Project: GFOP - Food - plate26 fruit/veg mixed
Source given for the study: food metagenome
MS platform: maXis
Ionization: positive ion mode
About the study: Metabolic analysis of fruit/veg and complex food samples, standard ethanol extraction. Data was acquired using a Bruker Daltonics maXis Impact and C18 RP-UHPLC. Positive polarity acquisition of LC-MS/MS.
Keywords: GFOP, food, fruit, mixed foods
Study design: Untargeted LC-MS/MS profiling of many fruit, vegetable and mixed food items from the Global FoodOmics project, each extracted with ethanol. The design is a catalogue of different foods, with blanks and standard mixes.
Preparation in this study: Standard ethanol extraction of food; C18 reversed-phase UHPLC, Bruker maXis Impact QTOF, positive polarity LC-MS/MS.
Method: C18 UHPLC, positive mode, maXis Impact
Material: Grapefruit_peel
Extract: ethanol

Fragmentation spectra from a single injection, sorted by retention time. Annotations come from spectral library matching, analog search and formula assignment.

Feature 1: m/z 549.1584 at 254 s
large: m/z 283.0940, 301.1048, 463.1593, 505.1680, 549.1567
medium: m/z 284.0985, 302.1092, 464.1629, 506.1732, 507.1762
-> C24H30NaO13+; most likely C24H30O13 as [M+Na]+. No structure assigned.
Annotated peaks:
  m/z 549.1567 precursor
  m/z 505.1680 C23H30NaO11+ loss of CO2
  m/z 463.1593 C21H28NaO10+ loss of C3H2O3
  m/z 301.1048 C15H18NaO5+
  m/z 283.0940 C15H16NaO4+

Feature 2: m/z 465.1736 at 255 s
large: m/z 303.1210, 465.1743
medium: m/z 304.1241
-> C21H30NaO10+; most likely C21H30O10 as [M+Na]+. No structure assigned.
Annotated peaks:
  m/z 465.1743 precursor
  m/z 303.1210 C15H20NaO5+ loss of C6H10O5

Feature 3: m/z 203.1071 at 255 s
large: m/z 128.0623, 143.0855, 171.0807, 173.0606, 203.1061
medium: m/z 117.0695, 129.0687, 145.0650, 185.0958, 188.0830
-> Composition C13H15O2+; not identified further.
Annotated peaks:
  m/z 203.1061 precursor
  m/z 188.0830 C12H12O2+•
  m/z 185.0958 C13H13O+ loss of H2O
  m/z 173.0606 C11H9O2+ loss of C2H6
  m/z 171.0807 C12H11O+ loss of CH4O
  m/z 145.0650 C10H9O+ loss of C3H6O
  m/z 143.0855 C11H11+ loss of C2H4O2
  m/z 128.0623 C10H8+•
  m/z 117.0695 C9H9+ loss of C4H6O2

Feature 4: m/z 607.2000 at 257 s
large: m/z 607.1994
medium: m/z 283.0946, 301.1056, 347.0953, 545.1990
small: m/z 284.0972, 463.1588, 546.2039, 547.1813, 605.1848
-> C27H36NaO14+; most likely C27H36O14 as [M+Na]+. No structure assigned.
Possible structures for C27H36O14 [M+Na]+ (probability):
  COc1cc2oc(=O)ccc2cc1CC(O)C(C)(C)OC1OC(COC(=O)CC(C)(O)CC(=O)O)C(O)C(O)C1O (in silico) 0.17
  not listed 0.83
Annotated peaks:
  m/z 607.1994 precursor
  m/z 545.1990 C26H34NaO11+ loss of CH2O3
  m/z 463.1588 C21H28NaO10+ loss of C6H8O4
  m/z 347.0953 C12H20NaO10+
  m/z 301.1056 C15H18NaO5+
  m/z 283.0946 C15H16NaO4+

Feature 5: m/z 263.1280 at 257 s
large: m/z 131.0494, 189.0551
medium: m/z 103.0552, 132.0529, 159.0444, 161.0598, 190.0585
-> C15H19O4+; most likely C15H18O4 as [M+H]+. No structure assigned. Class: Coumarins and derivatives.
Possible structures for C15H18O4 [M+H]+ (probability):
  Osthol, COc1ccc2ccc(=O)oc2c1CCC(C)(C)O 0.10
  COc1ccc2ccc(=O)oc2c1CC(O)C(C)C (in silico) 0.07
  not listed 0.83
Annotated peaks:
  m/z 189.0551 C11H9O3+ loss of C4H10O
  m/z 161.0598 C10H9O2+ loss of C5H10O2
  m/z 159.0444 C10H7O2+ loss of C5H12O2
  m/z 131.0494 C9H7O+ loss of C6H12O3
  m/z 103.0552 C8H7+ loss of C7H12O4

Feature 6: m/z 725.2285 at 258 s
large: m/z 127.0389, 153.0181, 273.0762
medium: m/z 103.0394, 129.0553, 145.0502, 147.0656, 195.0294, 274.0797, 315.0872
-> [M+H]+ of Melitidin (C33H40O18); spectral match. CC1OC(OC2C(Oc3cc(O)c4c(c3)OC(c3ccc(O)cc3)CC4=O)OC(COC(=O)CC(C)(O)CC(=O)O)C(O)C2O)C(O)C(O)C1O Isomers are not excluded. (Flavonoids).
Annotated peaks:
  m/z 315.0872 C17H15O6+
  m/z 273.0762 C15H13O5+
  m/z 195.0294 C9H7O5+
  m/z 153.0181 C7H5O4+
  m/z 147.0656 C6H11O4+
  m/z 145.0502 C6H9O4+
  m/z 129.0553 C6H9O3+
  m/z 127.0389 C6H7O3+
  m/z 103.0394 C4H7O3+

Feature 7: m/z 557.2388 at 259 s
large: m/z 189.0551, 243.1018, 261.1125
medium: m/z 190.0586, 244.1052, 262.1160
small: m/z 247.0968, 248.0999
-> Composition C30H37O10+; not identified further. Class: Coumarins and derivatives.
Annotated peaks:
  m/z 261.1125 C15H17O4+
  m/z 247.0968 C14H15O4+
  m/z 243.1018 C15H15O3+
  m/z 189.0551 C11H9O3+

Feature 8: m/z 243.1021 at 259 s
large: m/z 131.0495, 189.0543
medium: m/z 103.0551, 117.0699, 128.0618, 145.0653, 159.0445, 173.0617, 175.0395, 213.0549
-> Composition C15H15O3+; not identified further. Class: Coumarins and derivatives. Possibly an in-source product of 7.
Annotated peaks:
  m/z 213.0549 C13H9O3+ loss of C2H6
  m/z 189.0543 C11H9O3+ loss of C4H6
  m/z 175.0395 C10H7O3+ loss of C5H8
  m/z 159.0445 C10H7O2+ loss of C5H8O
  m/z 145.0653 C10H9O+ loss of C5H6O2
  m/z 131.0495 C9H7O+ loss of C6H8O2
  m/z 128.0618 C10H8+•
  m/z 117.0699 C9H9+ loss of C6H6O3
  m/z 103.0551 C8H7+ loss of C7H8O3

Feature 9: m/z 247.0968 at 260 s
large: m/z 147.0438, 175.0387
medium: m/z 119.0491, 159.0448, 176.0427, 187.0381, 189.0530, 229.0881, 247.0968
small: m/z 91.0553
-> Composition C14H15O4+; not identified further. Class: Coumarins and derivatives.
Annotated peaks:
  m/z 247.0968 precursor
  m/z 175.0387 C10H7O3+ loss of C4H8O
  m/z 159.0448 C10H7O2+ loss of C4H8O2
  m/z 147.0438 C9H7O2+ loss of C5H8O2
  m/z 119.0491 C8H7O+ loss of C6H8O3
  m/z 91.0553 C7H7+ loss of C7H8O4

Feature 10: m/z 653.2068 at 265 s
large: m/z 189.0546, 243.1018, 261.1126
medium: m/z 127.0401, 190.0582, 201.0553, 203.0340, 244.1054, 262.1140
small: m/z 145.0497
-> Composition C30H37O16+; not identified further.
Annotated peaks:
  m/z 261.1126 C15H17O4+
  m/z 243.1018 C15H15O3+
  m/z 203.0340 C11H7O4+
  m/z 201.0553 C12H9O3+
  m/z 189.0546 C11H9O3+
  m/z 145.0497 C6H9O4+
  m/z 127.0401 C6H7O3+

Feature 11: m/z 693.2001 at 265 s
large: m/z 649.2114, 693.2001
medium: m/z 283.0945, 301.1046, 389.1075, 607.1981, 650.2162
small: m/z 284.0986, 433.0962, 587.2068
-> C30H38NaO17+; most likely C30H38O17 as [M+Na]+. No structure assigned.
Annotated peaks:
  m/z 693.2001 precursor
  m/z 649.2114 C29H38NaO15+ loss of CO2
  m/z 433.0962 C15H22NaO13+
  m/z 301.1046 C15H18NaO5+
  m/z 283.0945 C15H16NaO4+

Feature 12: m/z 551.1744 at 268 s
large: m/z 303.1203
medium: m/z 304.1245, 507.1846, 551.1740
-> C24H32NaO13+; most likely C24H32O13 as [M+Na]+. No structure assigned.
Possible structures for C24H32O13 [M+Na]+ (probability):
  CC(C=CC1(O)C2(C)COC1(C)CC(=O)C2)=CC(=O)OC1OC(COC(=O)CC(=O)O)C(O)C(O)C1O (in silico) 0.12
  not listed 0.88
Annotated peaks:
  m/z 551.1740 precursor
  m/z 507.1846 C23H32NaO11+ loss of CO2
  m/z 303.1203 C15H20NaO5+

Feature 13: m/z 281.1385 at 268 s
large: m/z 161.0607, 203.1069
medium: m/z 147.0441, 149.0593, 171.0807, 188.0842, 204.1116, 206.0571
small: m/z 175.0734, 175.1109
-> Composition C15H21O5+; not identified further.
Annotated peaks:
  m/z 206.0571 C11H10O4+•
  m/z 203.1069 C13H15O2+ loss of C2H6O3
  m/z 171.0807 C12H11O+ loss of C3H10O4
  m/z 161.0607 C10H9O2+ loss of C5H12O3
  m/z 149.0593 C9H9O2+ loss of C6H12O3
  m/z 147.0441 C9H7O2+ loss of C6H14O3

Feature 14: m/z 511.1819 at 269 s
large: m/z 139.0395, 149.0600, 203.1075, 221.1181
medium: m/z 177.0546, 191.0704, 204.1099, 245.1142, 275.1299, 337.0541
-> Composition C24H31O12+; not identified further.
Annotated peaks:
  m/z 221.1181 C13H17O3+
  m/z 203.1075 C13H15O2+
  m/z 191.0704 C11H11O3+
  m/z 177.0546 C10H9O3+
  m/z 149.0600 C9H9O2+
  m/z 139.0395 C7H7O3+

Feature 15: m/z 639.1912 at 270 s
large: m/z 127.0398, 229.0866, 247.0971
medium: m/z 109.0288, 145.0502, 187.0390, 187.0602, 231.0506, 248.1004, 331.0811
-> C29H35O16+; most likely C29H34O16 as [M+H]+. No structure assigned.
Annotated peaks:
  m/z 331.0811 C17H15O7+
  m/z 247.0971 C14H15O4+
  m/z 231.0506 C9H11O7+
  m/z 229.0866 C14H13O3+
  m/z 187.0602 C8H11O5+
  m/z 187.0390 C11H7O3+
  m/z 145.0502 C6H9O4+
  m/z 127.0398 C6H7O3+
  m/z 109.0288 C6H5O2+

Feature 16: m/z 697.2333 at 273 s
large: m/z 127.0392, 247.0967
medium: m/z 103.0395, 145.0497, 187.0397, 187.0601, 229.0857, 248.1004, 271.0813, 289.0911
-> Composition C32H41O17+; not identified further.
Annotated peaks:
  m/z 271.0813 C12H15O7+
  m/z 247.0967 C14H15O4+
  m/z 229.0857 C14H13O3+
  m/z 187.0601 C8H11O5+
  m/z 187.0397 C11H7O3+
  m/z 145.0497 C6H9O4+
  m/z 127.0392 C6H7O3+
  m/z 103.0395 C4H7O3+

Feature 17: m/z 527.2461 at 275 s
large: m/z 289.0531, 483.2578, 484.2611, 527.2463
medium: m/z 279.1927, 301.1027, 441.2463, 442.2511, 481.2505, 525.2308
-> C24H40NaO11+; most likely C24H40O11 as [M+Na]+. No structure assigned. Class: Prenol lipids.
Annotated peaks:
  m/z 527.2463 precursor
  m/z 483.2578 C23H40NaO9+ loss of CO2
  m/z 441.2463 C21H38NaO8+ loss of C3H2O3
  m/z 289.0531 C9H14NaO9+
  m/z 279.1927 C15H28NaO3+

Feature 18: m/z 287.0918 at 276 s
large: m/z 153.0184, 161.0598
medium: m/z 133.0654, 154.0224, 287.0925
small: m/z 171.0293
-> [M+H]+, C16H14O5, COc1ccc(C2CC(=O)c3c(O)cc(O)cc3O2)cc1, isosakuranetin [level 2]. Belongs to Flavonoids.
Annotated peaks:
  m/z 287.0925 precursor
  m/z 161.0598 C10H9O2+ loss of C6H6O3
  m/z 153.0184 C7H5O4+ loss of C9H10O
  m/z 133.0654 C9H9O+ loss of C7H6O4

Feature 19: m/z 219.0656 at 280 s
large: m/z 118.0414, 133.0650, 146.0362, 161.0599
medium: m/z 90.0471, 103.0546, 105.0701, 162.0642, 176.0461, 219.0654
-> Level 3: related to the [M+H]+ ion of Anhydrobrazilic Acid, COc1ccc2c(=O)c(CC(=O)O)coc2c1, with -O (-15.9949 Da). That gives C12H10O4 ([M+H]+). Suggests one oxygen fewer (a deoxy form). The formula is firmer than the structure.
Annotated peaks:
  m/z 219.0654 precursor
  m/z 161.0599 C10H9O2+ loss of C2H2O2
  m/z 146.0362 C9H6O2+•
  m/z 133.0650 C9H9O+ loss of C3H2O3
  m/z 118.0414 C8H6O+•
  m/z 105.0701 C8H9+ loss of C4H2O4
  m/z 103.0546 C8H7+ loss of C4H4O4

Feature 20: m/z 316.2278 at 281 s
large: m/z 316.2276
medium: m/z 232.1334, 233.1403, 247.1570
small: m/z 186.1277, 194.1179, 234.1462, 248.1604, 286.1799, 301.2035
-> Composition C20H30NO2+; not identified further.
Annotated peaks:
  m/z 316.2276 precursor
  m/z 301.2035 C19H27NO2+•
  m/z 286.1799 C18H24NO2+ loss of C2H6
  m/z 247.1570 C15H21NO2+•
  m/z 232.1334 C14H18NO2+ loss of C6H12
  m/z 194.1179 C11H16NO2+ loss of C9H14
  m/z 186.1277 C13H16N+ loss of C7H14O2

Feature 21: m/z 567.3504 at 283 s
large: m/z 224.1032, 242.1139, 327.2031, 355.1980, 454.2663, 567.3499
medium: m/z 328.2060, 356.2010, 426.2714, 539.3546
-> C27H47N6O7+; most likely C27H46N6O7 as [M+H]+. No structure assigned. Class: Carboxylic acids and derivatives.
Possible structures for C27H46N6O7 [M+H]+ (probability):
  Cyclo(glycylleucylvalylleucylprolylseryl), CC(C)CC1N=C(O)C(C(C)C)N=C(O)C(CC(C)C)N=C(O)CN=C(O)C(CO)N=C(O)C2CCCN2C1=O 0.09
  CCC(C)C1NC(=O)CNC(=O)C(CO)NC(=O)C2CCCN2C(=O)C(C(C)CC)NC(=O)C(C(C)C)NC1=O (in silico) 0.06
  not listed 0.85
Annotated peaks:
  m/z 567.3499 precursor
  m/z 539.3546 C26H47N6O6+ loss of CO
  m/z 454.2663 C21H36N5O6+ loss of C6H11NO
  m/z 426.2714 C20H36N5O5+ loss of C7H11NO2
  m/z 355.1980 C16H27N4O5+
  m/z 327.2031 C15H27N4O4+
  m/z 242.1139 C10H16N3O4+
  m/z 224.1032 C10H14N3O3+

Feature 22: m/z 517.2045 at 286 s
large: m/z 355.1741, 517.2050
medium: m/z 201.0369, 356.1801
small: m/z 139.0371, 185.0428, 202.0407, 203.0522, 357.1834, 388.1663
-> C25H34NaO10+; most likely C25H34O10 as [M+Na]+. No structure assigned.
Possible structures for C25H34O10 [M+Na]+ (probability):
  Diversoside, CC(=CCOc1ccc2ccc(=O)oc2c1)CCC(OC1OC(CO)C(O)C(O)C1O)C(C)(C)O 0.46
  CC(=CCOc1ccc2ccc(=O)oc2c1)CCC(O)C(C)(C)OC1OC(CO)C(O)C(O)C1O 0.06
  not listed 0.48
Annotated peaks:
  m/z 517.2050 precursor
  m/z 355.1741 C16H28NaO7+ loss of C9H6O3
  m/z 203.0522 C6H12NaO6+
  m/z 201.0369 C6H10NaO6+
  m/z 185.0428 C6H10NaO5+
  m/z 139.0371 C5H8NaO3+

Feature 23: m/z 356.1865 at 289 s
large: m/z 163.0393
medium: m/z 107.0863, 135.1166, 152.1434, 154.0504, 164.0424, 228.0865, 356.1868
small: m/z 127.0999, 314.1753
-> Composition C21H26NO4+; not identified further.
Annotated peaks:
  m/z 356.1868 precursor
  m/z 314.1753 C19H24NO3+ loss of C2H2O
  m/z 163.0393 C9H7O3+ loss of C12H19NO
  m/z 154.0504 C7H8NO3+
  m/z 152.1434 C10H18N+
  m/z 135.1166 C10H15+
  m/z 107.0863 C8H11+

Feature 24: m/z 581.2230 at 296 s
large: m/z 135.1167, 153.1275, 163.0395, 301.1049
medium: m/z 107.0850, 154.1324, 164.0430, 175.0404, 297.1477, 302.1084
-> C28H37O13+; most likely C28H36O13 as [M+H]+. No structure assigned.
Annotated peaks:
  m/z 163.0395 C9H7O3+
  m/z 153.1275 C10H17O+
  m/z 135.1167 C10H15+
  m/z 107.0850 C8H11+

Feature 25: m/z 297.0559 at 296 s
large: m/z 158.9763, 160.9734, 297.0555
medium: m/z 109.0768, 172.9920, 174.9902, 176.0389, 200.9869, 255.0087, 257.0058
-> C14H14Cl2N2O, seen as [M+H]+; assigned to imazalil, C=CCOC(Cn1ccnc1)c1ccc(Cl)cc1Cl. Class: Benzene and substituted derivatives.
Possible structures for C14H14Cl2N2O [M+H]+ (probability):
  imazalil, C=CCOC(Cn1ccnc1)c1ccc(Cl)cc1Cl 1.00
  not listed 0.00
Annotated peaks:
  m/z 297.0555 precursor
  m/z 255.0087 C11H9Cl2N2O+ loss of C3H6
  m/z 200.9869 C9H7Cl2O+ loss of C5H8N2
  m/z 176.0389 C11H9Cl+•
  m/z 172.9920 C8H7Cl2+ loss of C6H8N2O
  m/z 158.9763 C7H5Cl2+ loss of C7H10N2O
  m/z 109.0768 C6H9N2+ loss of C8H6Cl2O

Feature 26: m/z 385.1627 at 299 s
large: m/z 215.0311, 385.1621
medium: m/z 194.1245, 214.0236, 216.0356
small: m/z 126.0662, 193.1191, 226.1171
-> C20H26NaO6+; most likely C20H26O6 as [M+Na]+. No structure assigned. Class: Coumarins and derivatives.
Possible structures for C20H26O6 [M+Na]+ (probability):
  COc1c(OCC=C(C)CCC(O)C(C)(C)O)ccc2ccc(=O)oc12 0.16
  COc1cc2ccc(=O)oc2cc1OCC=C(C)CCC(O)C(C)(C)O 0.05
  COc1cc2ccc(=O)oc2cc1OCC=C(C)C(O)CCC(C)(C)O 0.04
  not listed 0.75
Annotated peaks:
  m/z 385.1621 precursor
  m/z 215.0311 C10H8NaO4+ loss of C10H18O2
  m/z 214.0236 C10H7NaO4+•

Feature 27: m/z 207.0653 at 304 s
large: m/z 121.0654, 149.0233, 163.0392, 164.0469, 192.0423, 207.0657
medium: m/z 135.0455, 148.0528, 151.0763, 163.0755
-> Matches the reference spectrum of Citropten. Formula C11H10O4, ion [M+H]+, structure COc1cc(OC)c2ccc(=O)oc2c1. (Phenylpropanoids and polyketides > Coumarins and derivatives).
Annotated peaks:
  m/z 207.0657 precursor
  m/z 192.0423 C10H8O4+•
  m/z 164.0469 C9H8O3+•
  m/z 163.0755 C10H11O2+ loss of CO2
  m/z 163.0392 C9H7O3+ loss of C2H4O
  m/z 151.0763 C9H11O2+ loss of C2O2
  m/z 149.0233 C8H5O3+ loss of C3H6O
  m/z 148.0528 C9H8O2+•
  m/z 121.0654 C8H9O+ loss of C3H2O3

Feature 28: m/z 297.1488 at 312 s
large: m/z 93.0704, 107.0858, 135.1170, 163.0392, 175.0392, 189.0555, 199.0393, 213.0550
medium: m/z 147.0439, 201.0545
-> Composition C19H21O3+; not identified further. Class: Prenol lipids.
Annotated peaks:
  m/z 213.0550 C13H9O3+ loss of C6H12
  m/z 201.0545 C12H9O3+ loss of C7H12
  m/z 199.0393 C12H7O3+ loss of C7H14
  m/z 189.0555 C11H9O3+ loss of C8H12
  m/z 175.0392 C10H7O3+ loss of C9H14
  m/z 163.0392 C9H7O3+ loss of C10H14
  m/z 147.0439 C9H7O2+ loss of C10H14O
  m/z 135.1170 C10H15+ loss of C9H6O3
  m/z 107.0858 C8H11+ loss of C11H10O3
  m/z 93.0704 C7H9+

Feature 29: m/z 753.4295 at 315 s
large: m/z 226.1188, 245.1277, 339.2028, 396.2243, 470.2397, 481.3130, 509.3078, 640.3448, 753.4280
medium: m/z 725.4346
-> C38H57N8O8+; most likely C38H56N8O8 as [M+H]+. No structure assigned. Class: Carboxylic acids and derivatives.
Annotated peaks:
  m/z 753.4280 precursor
  m/z 725.4346 C37H57N8O7+ loss of CO
  m/z 640.3448 C32H46N7O7+ loss of C6H11NO
  m/z 481.3130 C23H41N6O5+
  m/z 470.2397 C24H32N5O5+
  m/z 396.2243 C18H30N5O5+
  m/z 245.1277 C12H15N5O+•
  m/z 226.1188 C10H16N3O3+

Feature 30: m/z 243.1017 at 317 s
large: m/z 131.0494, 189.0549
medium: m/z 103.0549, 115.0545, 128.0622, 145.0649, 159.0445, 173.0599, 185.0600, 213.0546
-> Composition C15H15O3+; not identified further. Class: Coumarins and derivatives.
Annotated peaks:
  m/z 213.0546 C13H9O3+ loss of C2H6
  m/z 189.0549 C11H9O3+ loss of C4H6
  m/z 185.0600 C12H9O2+ loss of C3H6O
  m/z 173.0599 C11H9O2+ loss of C4H6O
  m/z 159.0445 C10H7O2+ loss of C5H8O
  m/z 145.0649 C10H9O+ loss of C5H6O2
  m/z 131.0494 C9H7O+ loss of C6H8O2
  m/z 128.0622 C10H8+•
  m/z 115.0545 C9H7+ loss of C6H8O3
  m/z 103.0549 C8H7+ loss of C7H8O3

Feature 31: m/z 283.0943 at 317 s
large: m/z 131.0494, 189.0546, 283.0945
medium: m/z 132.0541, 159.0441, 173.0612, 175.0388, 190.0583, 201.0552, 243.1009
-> C15H16NaO4+; most likely C15H16O4 as [M+Na]+. No structure assigned. Class: Coumarins and derivatives.
Possible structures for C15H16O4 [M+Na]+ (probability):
  Meranzin, COc1ccc2ccc(=O)oc2c1CC1OC1(C)C 0.27
  Auraptenol, C=C(C)C(O)Cc1c(OC)ccc2ccc(=O)oc12 0.18
  Micromarin F, COc1ccc2ccc(=O)oc2c1CC=C(C)CO 0.07
  8-(1-hydroxy-3-methylbut-2-en-2-yl)-7-methoxychromen-2-one, COc1ccc2ccc(=O)oc2c1C(CO)=C(C)C 0.04
  not listed 0.44
Annotated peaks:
  m/z 283.0945 precursor
  m/z 201.0552 C12H9O3+ loss of C3H7NaO
  m/z 189.0546 C11H9O3+ loss of C4H7NaO
  m/z 175.0388 C10H7O3+ loss of C5H9NaO
  m/z 159.0441 C10H7O2+ loss of C5H9NaO2
  m/z 131.0494 C9H7O+ loss of C6H9NaO3

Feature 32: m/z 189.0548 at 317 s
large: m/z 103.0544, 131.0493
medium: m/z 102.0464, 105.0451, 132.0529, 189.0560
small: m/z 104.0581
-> Composition C11H9O3+; not identified further.
Possible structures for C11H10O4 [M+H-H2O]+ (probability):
  8-(hydroxymethyl)-7-methoxy-2H-chromen-2-one, COc1ccc2ccc(=O)oc2c1CO 0.11
  not listed 0.89
Annotated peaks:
  m/z 189.0560 precursor
  m/z 131.0493 C9H7O+ loss of C2H2O2
  m/z 103.0544 C8H7+ loss of C3H2O3

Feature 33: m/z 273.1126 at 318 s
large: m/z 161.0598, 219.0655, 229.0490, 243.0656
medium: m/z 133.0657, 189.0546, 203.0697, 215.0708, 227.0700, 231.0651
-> Composition C16H17O4+; not identified further. Class: Coumarins and derivatives.
Annotated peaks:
  m/z 243.0656 C14H11O4+ loss of C2H6
  m/z 231.0651 C13H11O4+ loss of C3H6
  m/z 229.0490 C13H9O4+ loss of C3H8
  m/z 227.0700 C14H11O3+ loss of C2H6O
  m/z 219.0655 C12H11O4+ loss of C4H6
  m/z 215.0708 C13H11O3+ loss of C3H6O
  m/z 203.0697 C12H11O3+ loss of C4H6O
  m/z 189.0546 C11H9O3+ loss of C5H8O
  m/z 161.0598 C10H9O2+ loss of C6H8O2
  m/z 133.0657 C9H9O+ loss of C7H8O3

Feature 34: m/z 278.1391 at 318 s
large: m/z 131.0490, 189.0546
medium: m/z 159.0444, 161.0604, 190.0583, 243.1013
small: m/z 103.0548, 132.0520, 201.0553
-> C15H20NO4+; most likely C15H16O4 as [M+NH4]+. No structure assigned. Class: Coumarins and derivatives.
Possible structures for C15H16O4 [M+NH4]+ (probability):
  Isomeranzin, COc1ccc2ccc(=O)oc2c1CC(=O)C(C)C 0.29
  Meranzin, COc1ccc2ccc(=O)oc2c1CC1OC1(C)C 0.07
  not listed 0.64
Annotated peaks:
  m/z 243.1013 C15H15O3+ loss of H2O + NH3
  m/z 201.0553 C12H9O3+ loss of C3H11NO
  m/z 189.0546 C11H9O3+ loss of C4H11NO
  m/z 161.0604 C10H9O2+ loss of C5H11NO2
  m/z 159.0444 C10H7O2+ loss of C5H13NO2
  m/z 131.0490 C9H7O+ loss of C6H13NO3

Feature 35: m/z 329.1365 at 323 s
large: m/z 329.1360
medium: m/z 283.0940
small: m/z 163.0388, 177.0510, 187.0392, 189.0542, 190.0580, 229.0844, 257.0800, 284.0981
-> C17H22NaO5+; most likely C17H22O5 as [M+Na]+. No structure assigned.
Possible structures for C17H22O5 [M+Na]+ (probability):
  CCOC(C)(C)C(O)Cc1c(OC)ccc2ccc(=O)oc12 0.36
  8-(2-ethoxy-3-hydroxy-3-methylbutyl)-7-methoxychromen-2-one, CCOC(Cc1c(OC)ccc2ccc(=O)oc12)C(C)(C)O 0.05
  not listed 0.59
Annotated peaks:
  m/z 329.1360 precursor
  m/z 283.0940 C15H16NaO4+ loss of C2H6O
  m/z 229.0844 C12H14NaO3+ loss of C5H8O2
  m/z 189.0542 C11H9O3+ loss of C6H13NaO2
  m/z 187.0392 C11H7O3+ loss of C6H15NaO2
  m/z 163.0388 C9H7O3+ loss of C8H15NaO2

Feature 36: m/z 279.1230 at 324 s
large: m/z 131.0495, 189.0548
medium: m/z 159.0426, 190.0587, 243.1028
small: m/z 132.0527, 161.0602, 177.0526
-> Level 2: Meranzin | C15H18O5 | [M+H]+ | COc1ccc2ccc(=O)oc2c1CC(O)C(C)(C)O Regioisomers cannot be ruled out by MS2. Class: Phenylpropanoids and polyketides > Coumarins and derivatives.
Annotated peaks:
  m/z 243.1028 C15H15O3+ loss of 2 H2O
  m/z 189.0548 C11H9O3+ loss of C4H10O2
  m/z 161.0602 C10H9O2+ loss of C5H10O3
  m/z 131.0495 C9H7O+ loss of C6H12O4

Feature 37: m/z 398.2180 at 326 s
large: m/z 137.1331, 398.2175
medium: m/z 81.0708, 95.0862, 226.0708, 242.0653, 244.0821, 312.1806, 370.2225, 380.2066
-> Composition C20H32NO7+; not identified further.
Annotated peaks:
  m/z 398.2175 precursor
  m/z 380.2066 C20H30NO6+ loss of H2O
  m/z 370.2225 C19H32NO6+ loss of CO
  m/z 312.1806 C16H26NO5+ loss of C4H6O2
  m/z 244.0821 C10H14NO6+ loss of C10H18O
  m/z 226.0708 C10H12NO5+ loss of C10H20O2
  m/z 137.1331 C10H17+
  m/z 95.0862 C7H11+
  m/z 81.0708 C6H9+

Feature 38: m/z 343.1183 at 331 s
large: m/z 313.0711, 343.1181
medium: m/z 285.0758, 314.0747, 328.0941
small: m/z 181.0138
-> [M+H]+, C19H18O6, c1(OC)cc(OC)c(OC)c2oc(-c3ccc(OC)cc3)cc(=O)c12, 6-Demethoxytangeretin [level 2]. Class: Flavonoids.
Annotated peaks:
  m/z 343.1181 precursor
  m/z 313.0711 C17H13O6+ loss of C2H6
  m/z 285.0758 C16H13O5+ loss of C3H6O
  m/z 181.0138 C8H5O5+ loss of C11H14O
